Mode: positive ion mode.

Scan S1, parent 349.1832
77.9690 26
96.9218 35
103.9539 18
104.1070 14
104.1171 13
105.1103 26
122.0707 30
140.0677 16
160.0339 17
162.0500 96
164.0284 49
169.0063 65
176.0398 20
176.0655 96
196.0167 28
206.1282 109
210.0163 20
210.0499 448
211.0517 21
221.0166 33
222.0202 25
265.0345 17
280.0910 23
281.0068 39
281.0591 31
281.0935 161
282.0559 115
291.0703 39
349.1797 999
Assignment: No annotation. Elutes at 0.9 min. CE 25.

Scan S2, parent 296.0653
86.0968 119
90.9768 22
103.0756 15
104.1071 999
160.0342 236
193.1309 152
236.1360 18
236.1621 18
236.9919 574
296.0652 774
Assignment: [M+K]+ of C8H20NO6P: Glycero-3-phosphocholine, C[N+](C)(C)CCOP(=O)([O-])OCC(O)CO. Class: Glycerophospholipids. Estimated probability 0.93. Elutes at 0.9 min. CE 25.
Ranked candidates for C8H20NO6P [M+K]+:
- Glycero-3-phosphocholine, C[N+](C)(C)CCOP(=O)([O-])OCC(O)CO 0.93
- other 0.07
Peaks:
- 296.0652 = C8H20KNO6P+ precursor
- 236.9919 = C5H11KO6P+ (*CCOP(=O)([O-])OCC(O)CO)
- 104.1071 = C5H14NO+ choline
- 86.0968 = C5H12N+

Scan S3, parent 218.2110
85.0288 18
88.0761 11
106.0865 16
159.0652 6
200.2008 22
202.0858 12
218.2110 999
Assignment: Ion formula C12H28NO2+; adduct and structure open. Estimated probability 0.95. Elutes at 0.9 min. CE 25.
Ranked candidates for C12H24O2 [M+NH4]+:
- Dodecanoic acid, CCCCCCCCCCCC(=O)O 0.30
- other 0.70
Peaks:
- 218.2110 = C12H28NO2+ precursor
- 200.2008 = C12H26NO+ (loss of H2O)
- 106.0865 = C4H12NO2+
- 88.0761 = C4H10NO+

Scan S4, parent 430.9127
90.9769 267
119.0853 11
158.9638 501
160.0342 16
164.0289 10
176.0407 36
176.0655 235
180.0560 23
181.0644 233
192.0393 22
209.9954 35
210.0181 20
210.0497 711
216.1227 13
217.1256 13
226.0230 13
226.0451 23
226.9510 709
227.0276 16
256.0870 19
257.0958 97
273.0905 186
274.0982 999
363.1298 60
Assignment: Unknown. Elutes at 0.9 min. CE 25.

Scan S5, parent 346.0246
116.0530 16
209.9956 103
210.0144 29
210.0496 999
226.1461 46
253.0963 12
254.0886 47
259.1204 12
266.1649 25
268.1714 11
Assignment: Not annotated. Elutes at 0.9 min. CE 25.

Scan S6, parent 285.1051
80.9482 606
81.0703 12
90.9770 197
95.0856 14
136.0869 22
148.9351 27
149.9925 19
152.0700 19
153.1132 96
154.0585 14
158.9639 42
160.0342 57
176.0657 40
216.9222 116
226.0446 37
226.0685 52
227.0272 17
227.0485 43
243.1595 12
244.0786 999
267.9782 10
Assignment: Ion formula C10H18N2NaO6+; adduct and structure open. Another ion of the same compound would help confirm this. Estimated probability 0.95. Elutes at 0.8 min. CE 25.
Peaks:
- 244.0786 = C8H15NNaO6+ (loss of C2H3N)
- 226.0685 = C8H13NNaO5+ (loss of C2H5NO)

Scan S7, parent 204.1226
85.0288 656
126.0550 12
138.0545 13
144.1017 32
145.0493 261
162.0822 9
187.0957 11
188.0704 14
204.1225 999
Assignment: [M]+ of C9H18NO4: Acetylcarnitine, CC(=O)OC(CC(=O)O)C[N+](C)(C)C. Estimated probability 0.97. Elutes at 0.9 min. CE 25.
Ranked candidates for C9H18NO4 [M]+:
- Acetylcarnitine, CC(=O)OC(CC(=O)O)C[N+](C)(C)C 0.97
- other 0.03
Peaks:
- 204.1225 = C9H18NO4+ precursor
- 145.0493 = C6H9O4+ (*CC(CC(=O)O)OC(C)=O)
- 144.1017 = C7H14NO2+ (loss of C2H4O2)
- 85.0288 = C4H5O2+ acylcarnitine marker

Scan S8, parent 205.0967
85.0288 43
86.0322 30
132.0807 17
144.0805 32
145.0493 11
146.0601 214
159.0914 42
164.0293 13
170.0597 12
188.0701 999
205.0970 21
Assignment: [M+H]+ of Tryptophan (C11H12N2O2); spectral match. NC(Cc1c[nH]c2ccccc12)C(=O)O The isomer O=C(O)CNCc1c[nH]c2ccccc12 fits about as well. Class: Organoheterocyclic compounds / Indoles and derivatives. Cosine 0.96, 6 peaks. Elutes at 0.9 min. CE 25.
Peaks:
- 205.0970 = C11H13N2O2+ precursor
- 188.0701 = C11H10NO2+ (loss of NH3)
- 170.0597 = C11H8NO+ (loss of H2O + NH3)
- 159.0914 = C10H11N2+ (loss of CH2O2)
- 146.0601 = C9H8NO+ (loss of C2H5NO)
- 144.0805 = C10H10N+ (loss of CH3NO2)
- 132.0807 = C9H10N+ (loss of C2H3NO2)

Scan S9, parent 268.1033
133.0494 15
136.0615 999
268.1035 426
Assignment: [M+H]+ of C10H13N5O4: Adenosine, Nc1ncnc2c1ncn2C1OC(CO)C(O)C1O. Class: Purine nucleosides. Estimated probability 0.90. Elutes at 0.8 min. CE 25.
Ranked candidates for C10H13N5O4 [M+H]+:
- Adenosine, Nc1ncnc2c1ncn2C1OC(CO)C(O)C1O 0.90
- other 0.10
Peaks:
- 268.1035 = C10H14N5O4+ precursor
- 136.0615 = C5H6N5+ protonated adenine

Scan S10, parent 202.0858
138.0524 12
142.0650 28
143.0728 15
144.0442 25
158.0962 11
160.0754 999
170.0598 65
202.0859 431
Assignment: Ion formula C12H12NO2+; adduct and structure open. Class: Indoles and derivatives. May be an in-source fragment. Estimated probability 1.00. Elutes at 0.9 min. CE 25.
Peaks:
- 202.0859 = C12H12NO2+ precursor
- 170.0598 = C11H8NO+ (loss of CH4O)
- 160.0754 = C10H10NO+ (loss of C2H2O)

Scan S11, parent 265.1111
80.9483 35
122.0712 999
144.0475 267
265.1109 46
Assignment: Ion formula C12H17N4OS+; adduct and structure open. Class: Diazines. Estimated probability 1.00. Elutes at 0.8 min. CE 25.
Peaks:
- 265.1109 = C12H17N4OS+ precursor
- 144.0475 = C6H10NOS+
- 122.0712 = C6H8N3+

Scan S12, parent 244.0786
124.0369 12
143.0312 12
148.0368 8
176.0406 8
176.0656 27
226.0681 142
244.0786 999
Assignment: Ion C8H15NNaO6+, likely [M+Na]+ of C8H15NO6; structure open. Class: Organooxygen compounds. Estimated probability 0.99. Elutes at 0.8 min. CE 25.
Ranked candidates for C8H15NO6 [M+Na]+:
- N-Acetyl-D-Mannosamine, CC(=O)NC(C=O)C(O)C(O)C(O)CO 0.30
- N-acetylglucosamine, CC(=O)NC1C(O)OC(CO)C(O)C1O 0.07
- other 0.63
Peaks:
- 244.0786 = C8H15NNaO6+ precursor
- 226.0681 = C8H13NNaO5+ (loss of H2O)
- 143.0312 = C4H8NaO4+
- 124.0369 = C4H7NNaO2+

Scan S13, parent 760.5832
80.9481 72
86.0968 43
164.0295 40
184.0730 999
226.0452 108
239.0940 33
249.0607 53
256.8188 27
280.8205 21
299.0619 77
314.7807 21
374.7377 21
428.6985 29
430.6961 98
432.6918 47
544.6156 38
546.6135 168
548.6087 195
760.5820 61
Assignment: Lipid: PC 34:1 (C42H82NO8P, [M+H]+). Sum composition; the individual chains are not resolved. Elutes at 0.8 min. CE 25.
Peaks:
- 760.5820 = C42H83NO8P+ precursor
- 184.0730 = C5H15NO4P+
- 86.0968 = C5H12N+

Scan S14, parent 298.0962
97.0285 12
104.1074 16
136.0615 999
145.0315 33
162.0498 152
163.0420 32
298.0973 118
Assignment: [M+H]+ of C11H15N5O3S: 5'-methylthioadenosine, CSCC1OC(n2cnc3c(N)ncnc32)C(O)C1O. Class: 5'-deoxyribonucleosides. Estimated probability 0.94. Elutes at 0.8 min. CE 25.
Ranked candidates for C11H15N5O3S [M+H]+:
- 5'-methylthioadenosine, CSCC1OC(n2cnc3c(N)ncnc32)C(O)C1O 0.94
- other 0.06
Peaks:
- 298.0973 = C11H16N5O3S+ precursor
- 136.0615 = C5H6N5+ protonated adenine

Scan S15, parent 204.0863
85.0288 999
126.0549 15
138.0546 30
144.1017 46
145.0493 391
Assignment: Ion formula C8H14NO5+; adduct and structure open. Estimated probability 0.92. Elutes at 0.8 min. CE 25.
Peaks:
- 145.0493 = C6H9O4+ (loss of C2H5NO)
- 85.0288 = C4H5O2+

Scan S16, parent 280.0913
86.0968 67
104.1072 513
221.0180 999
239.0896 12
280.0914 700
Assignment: [M+Na]+ of C8H20NO6P: Glycero-3-phosphocholine, C[N+](C)(C)CCOP(=O)([O-])OCC(O)CO. Class: Glycerophospholipids. Estimated probability 0.98. Elutes at 0.9 min. CE 25.
Ranked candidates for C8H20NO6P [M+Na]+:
- Glycero-3-phosphocholine, C[N+](C)(C)CCOP(=O)([O-])OCC(O)CO 0.98
- other 0.02
Peaks:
- 280.0914 = C8H20NNaO6P+ precursor
- 221.0180 = C5H11NaO6P+ (*CCOP(=O)([O-])OCC(O)CO)
- 104.1072 = C5H14NO+ choline
- 86.0968 = C5H12N+

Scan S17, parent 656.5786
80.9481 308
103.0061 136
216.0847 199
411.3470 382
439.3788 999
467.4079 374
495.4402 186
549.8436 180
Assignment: triacylglycerol; TG 36:0; C39H74O6; [M+NH4]+. Sum composition; the individual chains are not resolved. Elutes at 0.8 min. CE 25.
Peaks:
- 495.4402 = C31H59O4+
- 439.3788 = C27H51O4+
- 411.3470 = C25H47O4+

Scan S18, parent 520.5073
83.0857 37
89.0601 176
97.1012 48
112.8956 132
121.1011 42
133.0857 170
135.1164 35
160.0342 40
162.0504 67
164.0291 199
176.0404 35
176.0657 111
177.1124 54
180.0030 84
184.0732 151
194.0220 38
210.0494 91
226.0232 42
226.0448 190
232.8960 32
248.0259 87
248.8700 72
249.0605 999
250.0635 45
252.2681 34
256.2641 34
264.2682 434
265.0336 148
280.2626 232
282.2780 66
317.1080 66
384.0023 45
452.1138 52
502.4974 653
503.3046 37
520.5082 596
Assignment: Head-group and chain ions give ceramide: Cer 18:1;O2/16:0, C34H67NO3, [M+H-H2O]+. Elutes at 0.9 min. CE 25.
Peaks:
- 520.5082 = C34H66NO2+ precursor
- 502.4974 = C34H64NO+ (loss of H2O)
- 264.2682 = C18H34N+
- 121.1011 = C9H13+
- 97.1012 = C7H13+

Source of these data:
Organism: Homo sapiens
Acquired on: ABI Sciex 6600 TripleTOF
Genotype: circLARP2 knockout
Material: Cultured cells
Strain: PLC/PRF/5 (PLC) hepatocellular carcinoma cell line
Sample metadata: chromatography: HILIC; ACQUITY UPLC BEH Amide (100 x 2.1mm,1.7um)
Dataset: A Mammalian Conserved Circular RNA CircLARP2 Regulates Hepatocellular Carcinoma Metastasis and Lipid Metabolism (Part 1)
